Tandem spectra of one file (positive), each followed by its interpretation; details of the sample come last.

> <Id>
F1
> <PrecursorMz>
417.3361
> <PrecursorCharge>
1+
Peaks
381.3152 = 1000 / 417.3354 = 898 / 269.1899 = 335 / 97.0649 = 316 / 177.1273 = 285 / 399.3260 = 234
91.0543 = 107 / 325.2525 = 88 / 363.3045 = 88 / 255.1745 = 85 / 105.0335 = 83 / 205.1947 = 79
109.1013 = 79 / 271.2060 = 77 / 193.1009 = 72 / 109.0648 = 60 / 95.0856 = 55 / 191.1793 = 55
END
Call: Ion C27H45O3+, likely [M+H]+ of C27H44O3; structure open. Class: Steroids and steroid derivatives. (p = 0.75). Retention 1027 s.
Peak assignments: 91.0543 = C7H7+ | 95.0856 = C7H11+ | 97.0649 = C6H9O+ | 105.0335 = C7H5O+ | 109.0648 = C7H9O+ | 109.1013 = C8H13+ | 177.1273 = C12H17O+ | 191.1793 = C14H23+ | 193.1009 = C15H13+ | 205.1947 = C15H25+ | 271.2060 = C19H27O+ | 363.3045 = C27H39+ (3 H2O lost) | 381.3152 = C27H41O+ (2 H2O lost) | 399.3260 = C27H43O2+ (H2O lost) | 417.3354 = C27H45O3+ precursor

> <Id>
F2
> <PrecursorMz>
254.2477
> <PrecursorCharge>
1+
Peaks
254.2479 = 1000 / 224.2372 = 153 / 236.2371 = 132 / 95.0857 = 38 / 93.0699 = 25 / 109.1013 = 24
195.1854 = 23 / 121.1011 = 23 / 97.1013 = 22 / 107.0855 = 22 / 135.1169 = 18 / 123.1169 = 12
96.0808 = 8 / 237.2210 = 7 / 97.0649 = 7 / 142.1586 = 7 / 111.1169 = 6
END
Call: Composition C16H32NO+; not identified further. (p = 0.99). Retention 1028 s.
Peak assignments: 93.0699 = C7H9+ | 95.0857 = C7H11+ | 96.0808 = C6H10N+ | 97.0649 = C6H9O+ | 97.1013 = C7H13+ | 107.0855 = C8H11+ | 109.1013 = C8H13+ | 111.1169 = C8H15+ | 121.1011 = C9H13+ | 123.1169 = C9H15+ | 135.1169 = C10H15+ | 142.1586 = C9H20N+ | 224.2372 = C15H30N+ (CH2O lost) | 236.2371 = C16H30N+ (H2O lost) | 237.2210 = C16H29O+ (NH3 lost) | 254.2479 = C16H32NO+ precursor

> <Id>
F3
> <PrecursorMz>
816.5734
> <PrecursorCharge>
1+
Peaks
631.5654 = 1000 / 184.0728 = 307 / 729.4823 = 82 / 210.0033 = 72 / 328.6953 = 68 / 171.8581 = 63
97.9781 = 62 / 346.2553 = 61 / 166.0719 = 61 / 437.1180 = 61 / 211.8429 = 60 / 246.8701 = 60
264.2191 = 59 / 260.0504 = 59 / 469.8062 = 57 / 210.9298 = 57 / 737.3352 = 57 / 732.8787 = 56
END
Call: phosphatidylserine; PS 38:2; C44H82NO10P; [M+H]+. Retention 1042 s.
Peak assignments: 166.0719 = C5H12NO5+ | 631.5654 = C41H75O4+

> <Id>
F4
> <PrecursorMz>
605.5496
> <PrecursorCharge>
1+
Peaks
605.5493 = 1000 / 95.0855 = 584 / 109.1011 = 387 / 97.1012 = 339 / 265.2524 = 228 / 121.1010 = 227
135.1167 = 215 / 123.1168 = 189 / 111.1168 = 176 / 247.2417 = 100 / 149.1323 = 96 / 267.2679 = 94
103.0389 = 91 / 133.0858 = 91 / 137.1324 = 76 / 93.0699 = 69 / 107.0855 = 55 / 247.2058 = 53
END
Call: Ion C39H73O4+, likely [M+H-H2O]+ of C39H74O5; structure open. Class: Glycerolipids. (p = 0.93). Retention 1045 s.
Peak assignments: 93.0699 = C7H9+ | 95.0855 = C7H11+ | 97.1012 = C7H13+ | 103.0389 = C4H7O3+ | 107.0855 = C8H11+ | 109.1011 = C8H13+ | 111.1168 = C8H15+ | 121.1010 = C9H13+ | 123.1168 = C9H15+ | 135.1167 = C10H15+ | 137.1324 = C10H17+ | 149.1323 = C11H17+ | 247.2058 = C17H27O+ | 247.2417 = C18H31+ | 265.2524 = C18H33O+ | 267.2679 = C18H35O+ | 605.5493 = C39H73O4+ precursor

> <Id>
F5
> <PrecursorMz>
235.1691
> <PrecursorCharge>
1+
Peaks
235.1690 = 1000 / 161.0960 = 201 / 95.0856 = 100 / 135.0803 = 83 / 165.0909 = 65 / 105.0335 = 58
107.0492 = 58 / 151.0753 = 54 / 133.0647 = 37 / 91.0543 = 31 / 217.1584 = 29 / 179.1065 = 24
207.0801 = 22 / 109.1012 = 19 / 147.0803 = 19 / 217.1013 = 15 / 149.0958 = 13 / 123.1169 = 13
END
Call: Composition C15H23O2+; not identified further. (p = 1.00). Retention 1071 s.
Peak assignments: 91.0543 = C7H7+ | 95.0856 = C7H11+ | 105.0335 = C7H5O+ | 107.0492 = C7H7O+ | 109.1012 = C8H13+ | 123.1169 = C9H15+ | 133.0647 = C9H9O+ | 135.0803 = C9H11O+ | 147.0803 = C10H11O+ (C5H12O lost) | 149.0958 = C10H13O+ (C5H10O lost) | 151.0753 = C9H11O2+ (C6H12 lost) | 161.0960 = C11H13O+ (C4H10O lost) | 165.0909 = C10H13O2+ (C5H10 lost) | 179.1065 = C11H15O2+ (C4H8 lost) | 217.1584 = C15H21O+ (H2O lost) | 235.1690 = C15H23O2+ precursor

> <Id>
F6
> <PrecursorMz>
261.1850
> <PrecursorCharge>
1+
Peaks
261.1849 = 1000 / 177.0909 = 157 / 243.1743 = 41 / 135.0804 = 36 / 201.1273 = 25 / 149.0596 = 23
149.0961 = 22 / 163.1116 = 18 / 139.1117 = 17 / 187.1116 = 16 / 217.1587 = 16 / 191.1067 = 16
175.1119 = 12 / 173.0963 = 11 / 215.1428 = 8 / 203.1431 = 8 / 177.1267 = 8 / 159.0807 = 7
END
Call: Ion C17H25O2+, likely [M+H]+ of C17H24O2; structure open. (p = 0.84). Retention 1074 s.
Peak assignments: 135.0804 = C9H11O+ | 139.1117 = C9H15O+ | 149.0596 = C9H9O2+ | 149.0961 = C10H13O+ | 159.0807 = C11H11O+ | 163.1116 = C11H15O+ (C6H10O lost) | 173.0963 = C12H13O+ (C5H12O lost) | 175.1119 = C12H15O+ (C5H10O lost) | 177.0909 = C11H13O2+ (C6H12 lost) | 177.1267 = C12H17O+ (C5H8O lost) | 187.1116 = C13H15O+ (C4H10O lost) | 191.1067 = C12H15O2+ (C5H10 lost) | 201.1273 = C14H17O+ (C3H8O lost) | 203.1431 = C14H19O+ (C3H6O lost) | 215.1428 = C15H19O+ (C2H6O lost) | 217.1587 = C15H21O+ (C2H4O lost) | 243.1743 = C17H23O+ (H2O lost) | 261.1849 = C17H25O2+ precursor

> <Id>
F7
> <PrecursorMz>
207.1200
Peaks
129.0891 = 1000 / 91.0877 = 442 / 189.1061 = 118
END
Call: No confident match or formula. Retention 1095 s.

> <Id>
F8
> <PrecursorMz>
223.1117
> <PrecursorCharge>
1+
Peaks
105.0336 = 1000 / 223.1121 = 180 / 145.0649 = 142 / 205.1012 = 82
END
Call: Ion C16H15O+, likely [M+H]+ of C16H14O; structure open. (p = 0.89). Retention 1099 s.
Peak assignments: 105.0336 = C7H5O+ | 145.0649 = C10H9O+ (C6H6 lost) | 205.1012 = C16H13+ (H2O lost) | 223.1121 = C16H15O+ precursor

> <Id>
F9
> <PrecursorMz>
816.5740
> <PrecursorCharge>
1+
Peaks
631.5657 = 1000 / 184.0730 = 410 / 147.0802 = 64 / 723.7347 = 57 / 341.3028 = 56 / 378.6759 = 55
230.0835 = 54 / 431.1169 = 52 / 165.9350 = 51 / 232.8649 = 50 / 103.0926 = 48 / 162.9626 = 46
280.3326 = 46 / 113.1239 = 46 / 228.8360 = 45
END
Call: PS 38:2, C44H82NO10P, [M+H]+; phosphatidylserine by its class-specific fragments. Only the total of carbons and double bonds is known. Retention 1108 s.
Peak assignments: 147.0802 = C10H11O+ | 631.5657 = C41H75O4+

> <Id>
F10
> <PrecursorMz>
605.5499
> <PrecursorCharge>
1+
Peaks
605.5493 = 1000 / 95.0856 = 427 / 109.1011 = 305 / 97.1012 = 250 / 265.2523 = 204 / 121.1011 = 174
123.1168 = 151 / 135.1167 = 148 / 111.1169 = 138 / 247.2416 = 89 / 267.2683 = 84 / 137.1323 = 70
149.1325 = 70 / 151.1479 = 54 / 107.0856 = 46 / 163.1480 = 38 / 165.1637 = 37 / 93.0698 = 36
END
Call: Ion C39H73O4+, likely [M+H-H2O]+ of C39H74O5; structure open. Class: Glycerolipids. (p = 0.95). Retention 1110 s.
Peak assignments: 93.0698 = C7H9+ | 95.0856 = C7H11+ | 97.1012 = C7H13+ | 107.0856 = C8H11+ | 109.1011 = C8H13+ | 111.1169 = C8H15+ | 121.1011 = C9H13+ | 123.1168 = C9H15+ | 135.1167 = C10H15+ | 137.1323 = C10H17+ | 149.1325 = C11H17+ | 151.1479 = C11H19+ | 163.1480 = C12H19+ | 165.1637 = C12H21+ | 247.2416 = C18H31+ | 265.2523 = C18H33O+ | 267.2683 = C18H35O+ | 605.5493 = C39H73O4+ precursor

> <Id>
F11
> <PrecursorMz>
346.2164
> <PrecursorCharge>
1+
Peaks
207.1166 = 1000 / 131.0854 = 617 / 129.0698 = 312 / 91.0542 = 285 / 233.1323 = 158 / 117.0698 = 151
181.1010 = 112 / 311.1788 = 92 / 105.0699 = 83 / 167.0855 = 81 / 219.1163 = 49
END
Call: Tentative composition C24H28NO+. (p = 0.82). Retention 1133 s.
Peak assignments: 91.0542 = C7H7+ | 105.0699 = C8H9+ | 117.0698 = C9H9+ | 129.0698 = C10H9+ | 131.0854 = C10H11+ | 167.0855 = C13H11+ | 181.1010 = C14H13+ | 207.1166 = C16H15+ | 219.1163 = C17H15+ | 233.1323 = C18H17+ | 311.1788 = C24H23+ (H2O + NH3 lost)

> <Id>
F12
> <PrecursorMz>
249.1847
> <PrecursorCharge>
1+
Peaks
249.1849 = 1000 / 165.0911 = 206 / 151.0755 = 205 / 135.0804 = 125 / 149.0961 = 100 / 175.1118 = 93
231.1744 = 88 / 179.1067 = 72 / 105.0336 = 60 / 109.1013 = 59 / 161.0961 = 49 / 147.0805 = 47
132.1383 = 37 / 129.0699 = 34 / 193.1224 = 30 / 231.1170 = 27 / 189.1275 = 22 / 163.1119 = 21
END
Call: Ion C16H25O2+, likely [M+H]+ of C16H24O2; structure open. (p = 0.96). Retention 1140 s.
Peak assignments: 105.0336 = C7H5O+ | 109.1013 = C8H13+ | 129.0699 = C10H9+ | 135.0804 = C9H11O+ | 147.0805 = C10H11O+ | 149.0961 = C10H13O+ | 151.0755 = C9H11O2+ (C7H14 lost) | 161.0961 = C11H13O+ (C5H12O lost) | 163.1119 = C11H15O+ (C5H10O lost) | 165.0911 = C10H13O2+ (C6H12 lost) | 175.1118 = C12H15O+ (C4H10O lost) | 179.1067 = C11H15O2+ (C5H10 lost) | 189.1275 = C13H17O+ (C3H8O lost) | 193.1224 = C12H17O2+ (C4H8 lost) | 231.1744 = C16H23O+ (H2O lost) | 249.1849 = C16H25O2+ precursor

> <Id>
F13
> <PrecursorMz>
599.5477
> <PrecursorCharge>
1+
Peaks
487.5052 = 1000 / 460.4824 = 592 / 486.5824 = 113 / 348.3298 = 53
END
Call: Not annotated. Retention 1147 s.

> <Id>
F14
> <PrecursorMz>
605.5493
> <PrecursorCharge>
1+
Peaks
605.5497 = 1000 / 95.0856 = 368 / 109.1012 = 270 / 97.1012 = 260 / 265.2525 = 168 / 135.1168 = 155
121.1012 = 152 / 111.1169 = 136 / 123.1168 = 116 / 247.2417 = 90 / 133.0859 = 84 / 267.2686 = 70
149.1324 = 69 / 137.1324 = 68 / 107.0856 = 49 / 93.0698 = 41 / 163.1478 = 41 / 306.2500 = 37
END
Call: Ion C39H73O4+, likely [M+H-H2O]+ of C39H74O5; structure open. Class: Glycerolipids. (p = 0.93). Retention 1177 s.
Peak assignments: 93.0698 = C7H9+ | 95.0856 = C7H11+ | 97.1012 = C7H13+ | 107.0856 = C8H11+ | 109.1012 = C8H13+ | 111.1169 = C8H15+ | 121.1012 = C9H13+ | 123.1168 = C9H15+ | 135.1168 = C10H15+ | 137.1324 = C10H17+ | 149.1324 = C11H17+ | 163.1478 = C12H19+ | 247.2417 = C18H31+ | 265.2525 = C18H33O+ | 267.2686 = C18H35O+ | 605.5497 = C39H73O4+ precursor

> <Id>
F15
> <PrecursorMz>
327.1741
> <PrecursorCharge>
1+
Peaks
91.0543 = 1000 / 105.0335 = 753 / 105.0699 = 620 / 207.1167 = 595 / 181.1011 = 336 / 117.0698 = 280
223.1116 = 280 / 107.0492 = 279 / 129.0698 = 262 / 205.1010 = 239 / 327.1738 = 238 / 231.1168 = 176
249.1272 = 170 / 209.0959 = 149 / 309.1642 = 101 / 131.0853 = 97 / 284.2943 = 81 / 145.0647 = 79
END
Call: Composition C24H23O+; not identified further. (p = 0.93). Retention 1181 s.
Peak assignments: 91.0543 = C7H7+ | 105.0335 = C7H5O+ | 105.0699 = C8H9+ | 107.0492 = C7H7O+ | 117.0698 = C9H9+ | 129.0698 = C10H9+ | 131.0853 = C10H11+ | 145.0647 = C10H9O+ | 181.1011 = C14H13+ | 205.1010 = C16H13+ | 207.1167 = C16H15+ | 209.0959 = C15H13O+ | 223.1116 = C16H15O+ | 231.1168 = C18H15+ (C6H8O lost) | 249.1272 = C18H17O+ (C6H6 lost) | 309.1642 = C24H21+ (H2O lost) | 327.1738 = C24H23O+ precursor

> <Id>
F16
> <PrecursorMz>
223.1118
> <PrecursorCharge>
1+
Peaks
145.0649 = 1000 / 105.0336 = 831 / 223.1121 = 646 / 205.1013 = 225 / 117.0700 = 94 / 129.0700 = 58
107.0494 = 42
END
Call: Ion C16H15O+, likely [M+H]+ of C16H14O; structure open. (p = 0.88). Retention 1189 s.
Peak assignments: 105.0336 = C7H5O+ | 107.0494 = C7H7O+ | 117.0700 = C9H9+ | 129.0700 = C10H9+ (C6H6O lost) | 145.0649 = C10H9O+ (C6H6 lost) | 205.1013 = C16H13+ (H2O lost) | 223.1121 = C16H15O+ precursor

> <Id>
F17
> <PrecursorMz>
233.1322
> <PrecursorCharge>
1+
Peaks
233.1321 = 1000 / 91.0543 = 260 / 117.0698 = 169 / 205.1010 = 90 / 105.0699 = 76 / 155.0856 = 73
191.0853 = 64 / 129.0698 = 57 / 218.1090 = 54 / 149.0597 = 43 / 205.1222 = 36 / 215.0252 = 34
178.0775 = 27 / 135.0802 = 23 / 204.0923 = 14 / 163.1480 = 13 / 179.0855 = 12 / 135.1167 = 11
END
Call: Composition C18H17+; not identified further. (p = 1.00). Retention 1193 s.
Peak assignments: 91.0543 = C7H7+ | 105.0699 = C8H9+ | 117.0698 = C9H9+ | 129.0698 = C10H9+ | 155.0856 = C12H11+ (C6H6 lost) | 178.0775 = C14H10+• | 179.0855 = C14H11+ (C4H6 lost) | 191.0853 = C15H11+ (C3H6 lost) | 205.1010 = C16H13+ (C2H4 lost) | 218.1090 = C17H14+• | 233.1321 = C18H17+ precursor

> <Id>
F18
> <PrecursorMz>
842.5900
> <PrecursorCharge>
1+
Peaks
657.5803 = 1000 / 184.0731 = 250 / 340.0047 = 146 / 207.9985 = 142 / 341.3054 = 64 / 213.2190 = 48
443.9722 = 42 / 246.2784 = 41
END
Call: Lipid: PS 40:3 (C46H84NO10P, [M+H]+). Retention 1195 s.
Peak assignments: 341.3054 = C21H41O3+ | 657.5803 = C43H77O4+

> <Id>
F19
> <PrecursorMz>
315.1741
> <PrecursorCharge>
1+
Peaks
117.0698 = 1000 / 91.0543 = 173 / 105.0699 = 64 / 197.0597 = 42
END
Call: Tentative composition C23H23O+. (p = 0.77). Retention 1198 s.
Peak assignments: 91.0543 = C7H7+ | 105.0699 = C8H9+ | 117.0698 = C9H9+

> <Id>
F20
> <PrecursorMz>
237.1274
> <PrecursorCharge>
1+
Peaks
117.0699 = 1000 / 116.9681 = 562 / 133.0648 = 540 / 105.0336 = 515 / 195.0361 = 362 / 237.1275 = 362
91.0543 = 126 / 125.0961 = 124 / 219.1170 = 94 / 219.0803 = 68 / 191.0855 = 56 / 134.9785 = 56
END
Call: Composition C17H17O+; not identified further. (p = 1.00). Retention 1208 s.
Ranked candidates: 1-Pentanone, 3-hydroxy-1,5-diphenyl-, O=C(CC(O)CCc1ccccc1)c1ccccc1 as [M+H-H2O]+ 11% | 1,5-diphenylpent-4-en-1-one, O=C(CCC=Cc1ccccc1)c1ccccc1 as [M+H]+ 6% | 1,3-diphenylpent-4-en-1-one, C=CC(CC(=O)c1ccccc1)c1ccccc1 as [M+H]+ 5% | something else 78%
Peak assignments: 91.0543 = C7H7+ | 105.0336 = C7H5O+ | 117.0699 = C9H9+ | 133.0648 = C9H9O+ | 191.0855 = C15H11+ (C2H6O lost) | 219.1170 = C17H15+ (H2O lost) | 237.1275 = C17H17O+ precursor

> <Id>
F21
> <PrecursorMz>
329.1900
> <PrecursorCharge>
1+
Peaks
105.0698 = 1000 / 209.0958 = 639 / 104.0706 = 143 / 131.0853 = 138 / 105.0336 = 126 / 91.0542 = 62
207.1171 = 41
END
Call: Tentative composition C24H25O+. (p = 0.71). Retention 1223 s.
Peak assignments: 91.0542 = C7H7+ | 105.0336 = C7H5O+ | 105.0698 = C8H9+ | 131.0853 = C10H11+ | 207.1171 = C16H15+ | 209.0958 = C15H13O+

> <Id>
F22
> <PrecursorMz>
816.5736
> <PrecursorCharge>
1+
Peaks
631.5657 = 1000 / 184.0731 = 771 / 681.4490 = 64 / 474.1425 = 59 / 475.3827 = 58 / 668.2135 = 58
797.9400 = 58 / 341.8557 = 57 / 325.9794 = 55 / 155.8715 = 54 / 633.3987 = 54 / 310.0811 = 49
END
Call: Fragments are those of a phosphatidylserine. Mass fits PS 38:2, C44H82NO10P, as [M+H]+. Retention 1237 s.
Peak assignments: 631.5657 = C41H75O4+

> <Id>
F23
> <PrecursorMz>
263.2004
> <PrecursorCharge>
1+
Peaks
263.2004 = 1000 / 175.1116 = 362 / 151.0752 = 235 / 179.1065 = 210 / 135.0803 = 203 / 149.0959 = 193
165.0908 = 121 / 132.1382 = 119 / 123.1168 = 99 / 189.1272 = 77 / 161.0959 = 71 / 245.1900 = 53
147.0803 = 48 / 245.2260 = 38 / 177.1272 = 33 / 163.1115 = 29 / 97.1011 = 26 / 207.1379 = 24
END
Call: Composition C17H27O2+; not identified further. (p = 0.99). Retention 1246 s.
Peak assignments: 97.1011 = C7H13+ | 123.1168 = C9H15+ | 135.0803 = C9H11O+ | 147.0803 = C10H11O+ | 149.0959 = C10H13O+ | 151.0752 = C9H11O2+ | 161.0959 = C11H13O+ | 163.1115 = C11H15O+ | 165.0908 = C10H13O2+ (C7H14 lost) | 175.1116 = C12H15O+ (C5H12O lost) | 177.1272 = C12H17O+ (C5H10O lost) | 179.1065 = C11H15O2+ (C6H12 lost) | 189.1272 = C13H17O+ (C4H10O lost) | 207.1379 = C13H19O2+ (C4H8 lost) | 245.1900 = C17H25O+ (H2O lost) | 263.2004 = C17H27O2+ precursor

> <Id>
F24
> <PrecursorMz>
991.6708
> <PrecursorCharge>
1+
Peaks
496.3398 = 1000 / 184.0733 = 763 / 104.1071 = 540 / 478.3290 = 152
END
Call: Composition C48H101N2O14P2+; not identified further. Class: Glycerophospholipids. (p = 0.99). Retention 1268 s.
Peak assignments: 104.1071 = C5H14NO+ | 184.0733 = C5H15NO4P+

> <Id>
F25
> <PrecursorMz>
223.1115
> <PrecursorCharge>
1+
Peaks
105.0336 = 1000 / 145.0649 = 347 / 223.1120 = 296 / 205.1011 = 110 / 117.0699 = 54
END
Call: Ion C16H15O+, likely [M+H]+ of C16H14O; structure open. (p = 0.89). Retention 1277 s.
Peak assignments: 105.0336 = C7H5O+ | 117.0699 = C9H9+ | 145.0649 = C10H9O+ (C6H6 lost) | 205.1011 = C16H13+ (H2O lost) | 223.1120 = C16H15O+ precursor

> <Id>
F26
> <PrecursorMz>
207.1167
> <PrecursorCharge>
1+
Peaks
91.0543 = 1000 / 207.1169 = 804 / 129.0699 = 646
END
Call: Composition C16H15+; not identified further. (p = 0.99). Retention 1287 s.
Peak assignments: 91.0543 = C7H7+ | 129.0699 = C10H9+ (C6H6 lost) | 207.1169 = C16H15+ precursor

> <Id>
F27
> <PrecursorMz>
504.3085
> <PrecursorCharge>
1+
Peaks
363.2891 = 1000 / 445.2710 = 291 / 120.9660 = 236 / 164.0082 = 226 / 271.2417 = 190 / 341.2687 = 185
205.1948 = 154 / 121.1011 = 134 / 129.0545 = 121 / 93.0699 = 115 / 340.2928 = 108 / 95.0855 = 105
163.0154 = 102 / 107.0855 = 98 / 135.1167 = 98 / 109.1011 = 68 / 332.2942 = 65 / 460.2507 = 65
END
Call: Level 3: LPE 20:3 | C25H46NO7P | [M+H]+. Double-bond position and branching are not determined. Retention 1299 s.
Peak assignments: 93.0699 = C7H9+ | 95.0855 = C7H11+ | 107.0855 = C8H11+ | 109.1011 = C8H13+ | 121.1011 = C9H13+ | 129.0545 = C6H9O3+ | 135.1167 = C10H15+ | 163.0154 = C5H8O4P+ | 205.1948 = C15H25+ | 271.2417 = C20H31+ | 332.2942 = C22H38NO+ | 341.2687 = C20H37O4+ | 363.2891 = C23H39O3+ | 445.2710 = C23H42O6P+ (C2H5NO lost)

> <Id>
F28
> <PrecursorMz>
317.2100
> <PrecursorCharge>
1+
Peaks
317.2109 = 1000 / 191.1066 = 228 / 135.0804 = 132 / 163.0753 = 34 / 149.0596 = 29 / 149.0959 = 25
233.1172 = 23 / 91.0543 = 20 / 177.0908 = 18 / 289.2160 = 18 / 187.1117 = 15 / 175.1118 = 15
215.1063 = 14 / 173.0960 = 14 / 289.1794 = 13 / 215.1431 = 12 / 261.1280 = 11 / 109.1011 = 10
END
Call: Composition C20H29O3+; not identified further. (p = 0.99). Retention 1300 s.
Peak assignments: 91.0543 = C7H7+ | 109.1011 = C8H13+ | 135.0804 = C9H11O+ | 149.0596 = C9H9O2+ | 149.0959 = C10H13O+ | 163.0753 = C10H11O2+ | 173.0960 = C12H13O+ | 175.1118 = C12H15O+ | 177.0908 = C11H13O2+ | 187.1117 = C13H15O+ | 191.1066 = C12H15O2+ | 215.1063 = C14H15O2+ | 215.1431 = C15H19O+ | 233.1172 = C14H17O3+ (C6H12 lost) | 289.1794 = C18H25O3+ (C2H4 lost) | 289.2160 = C19H29O2+ (CO lost) | 317.2109 = C20H29O3+ precursor

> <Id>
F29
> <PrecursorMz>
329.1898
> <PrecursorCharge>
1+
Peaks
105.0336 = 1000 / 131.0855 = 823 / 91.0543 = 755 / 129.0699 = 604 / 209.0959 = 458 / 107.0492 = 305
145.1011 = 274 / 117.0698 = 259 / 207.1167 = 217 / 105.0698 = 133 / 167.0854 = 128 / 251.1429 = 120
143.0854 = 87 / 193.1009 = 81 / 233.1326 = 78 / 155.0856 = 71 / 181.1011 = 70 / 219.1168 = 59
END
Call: Ion C24H25O+, likely [M+H]+ of C24H24O; structure open. (p = 0.94). Retention 1310 s.
Peak assignments: 91.0543 = C7H7+ | 105.0336 = C7H5O+ | 105.0698 = C8H9+ | 107.0492 = C7H7O+ | 117.0698 = C9H9+ | 129.0699 = C10H9+ | 131.0855 = C10H11+ | 143.0854 = C11H11+ | 145.1011 = C11H13+ | 155.0856 = C12H11+ | 167.0854 = C13H11+ | 181.1011 = C14H13+ | 193.1009 = C15H13+ | 207.1167 = C16H15+ | 209.0959 = C15H13O+ | 219.1168 = C17H15+ | 233.1326 = C18H17+ (C6H8O lost) | 251.1429 = C18H19O+ (C6H6 lost)

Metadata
Organism or sample type: Homo sapiens
MS platform: LTQ Orbitrap Velos
Preparation in this study: MPLEx chloroform/methanol extraction of cells; lipid (organic) phase dried and analysed by reversed-phase LC-MS/MS on LTQ Orbitrap Velos, positive mode, HSS T3 column.
Sample: method: lipidomics, positive mode, LC-MS/MS, LTQ Orbitrap Velos; treatment: icMERS-CoV infection; time: 12 h; extract: MPLEx chloroform/methanol, lipid phase; material: primary human airway epithelial cells
Dataset: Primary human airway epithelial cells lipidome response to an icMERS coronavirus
